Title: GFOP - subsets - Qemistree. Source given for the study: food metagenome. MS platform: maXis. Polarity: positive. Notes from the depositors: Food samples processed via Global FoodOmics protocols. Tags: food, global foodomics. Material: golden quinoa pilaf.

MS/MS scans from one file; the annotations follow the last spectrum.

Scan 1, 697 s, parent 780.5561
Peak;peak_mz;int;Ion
1;184.074;100.0;C5H15NO4P+
2;185.077;7.3;
3;780.559;22.5;C44H79NO8P+ (precursor)
Scan 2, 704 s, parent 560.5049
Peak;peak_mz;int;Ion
1;137.060;4.9;C8H9O2+
2;151.076;100.0;C9H11O2+
3;152.079;10.4;
4;166.087;4.0;C9H12NO2+
5;168.102;25.1;C9H14NO2+
6;558.494;7.3;
7;560.503;11.2;C36H66NO3+ (precursor)
Scan 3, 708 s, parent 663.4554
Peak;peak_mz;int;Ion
1;383.137;4.1;
2;439.205;30.2;C26H32O4P+
3;440.206;6.0;
4;495.268;100.0;C30H40O4P+
5;496.270;34.8;
6;497.275;5.2;
7;551.330;84.6;C34H48O4P+
8;552.333;33.2;
9;553.337;4.8;
10;607.392;50.0;C38H56O4P+ loss of C4H8
11;608.395;21.1;
12;609.401;4.6;
13;663.454;21.7;C42H64O4P+ (precursor)
Scan 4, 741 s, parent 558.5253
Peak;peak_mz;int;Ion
1;121.066;100.0;C8H9O+
2;122.069;7.0;
3;138.091;41.3;C8H12NO+
4;139.096;5.8;
5;558.524;68.3;C37H68NO2+ (precursor)
Scan 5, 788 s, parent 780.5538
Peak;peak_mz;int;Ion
1;184.073;100.0;C5H15NO4P+
2;185.077;6.1;
3;780.554;11.3;C44H79NO8P+ (precursor)
Scan 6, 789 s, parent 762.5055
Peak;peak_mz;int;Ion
1;120.967;35.4;
2;164.008;92.8;C2H8NNaO4P+
3;184.073;100.0;
4;185.077;7.7;
5;226.952;6.3;
6;439.222;16.5;C21H37NaO6P+
7;457.234;7.0;
8;575.505;8.7;C37H67O4+
9;577.514;10.7;
10;599.503;51.1;
11;600.508;21.8;
12;621.486;85.7;
13;622.488;28.8;
14;623.497;8.8;
15;719.462;44.9;C39H69NaO8P+ loss of C2H5N
16;720.467;22.3;
17;760.580;13.3;
18;762.504;86.4;C41H74NNaO8P+ (precursor)

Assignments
1 (780.5561): Likely formula C44H78NO8P ([M+H]+, ion C44H79NO8P+). Class: Glycerophospholipids. Estimated probability 0.99.
2 (560.5049): Likely formula C36H65NO3 ([M+H]+, ion C36H66NO3+). Class: Phenols.
Ranked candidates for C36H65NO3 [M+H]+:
CCCCCCCCCCCCCCCCCCCCCCCCCCC(=O)NCCc1ccc(O)c(OC)c1 (in silico) 0.16
CCCCCCCCCCCCCCCCCCCCCCCCCCCC(=O)NCCc1ccc(O)c(O)c1 (in silico) 0.03
other 0.81
3 (663.4554): Level 2: Tris(2,4-di-tert-butylphenyl)phosphate | C42H63O4P | [M+H]+ | CC(C)(C)c1ccc(OP(=O)(Oc2ccc(C(C)(C)C)cc2C(C)(C)C)Oc2ccc(C(C)(C)C)cc2C(C)(C)C)c(C(C)(C)C)c1
4 (558.5253): Composition C37H68NO2+; not identified further. Class: Phenols. Estimated probability 1.00.
5 (780.5538): PC 36:5, C44H78NO8P, [M+H]+; phosphatidylcholine by its class-specific fragments.
6 (762.5055): Composition C41H74NNaO8P+; not identified further. Class: Glycerophospholipids. Estimated probability 0.95.
